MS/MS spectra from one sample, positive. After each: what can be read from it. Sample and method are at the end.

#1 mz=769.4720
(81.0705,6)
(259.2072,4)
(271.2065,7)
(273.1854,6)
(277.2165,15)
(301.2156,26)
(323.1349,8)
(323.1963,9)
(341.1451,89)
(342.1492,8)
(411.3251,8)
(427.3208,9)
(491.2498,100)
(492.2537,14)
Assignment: Not annotated. Retention time: 1594 s.

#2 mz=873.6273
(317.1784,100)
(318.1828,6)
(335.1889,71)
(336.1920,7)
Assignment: Unassigned. Retention time: 1596 s.

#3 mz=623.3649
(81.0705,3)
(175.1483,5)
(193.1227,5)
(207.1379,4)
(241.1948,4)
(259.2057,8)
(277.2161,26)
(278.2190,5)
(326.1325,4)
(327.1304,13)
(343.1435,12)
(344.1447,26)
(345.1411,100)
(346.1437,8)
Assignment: Unknown. Retention time: 1594 s.

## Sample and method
Species: Bathymodiolus azoricus
Instrument: Q Exactive
Preparation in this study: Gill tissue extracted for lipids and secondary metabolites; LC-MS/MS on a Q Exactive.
This injection: material: gill tissue
Study: Bathymodiolus comp
MassIVE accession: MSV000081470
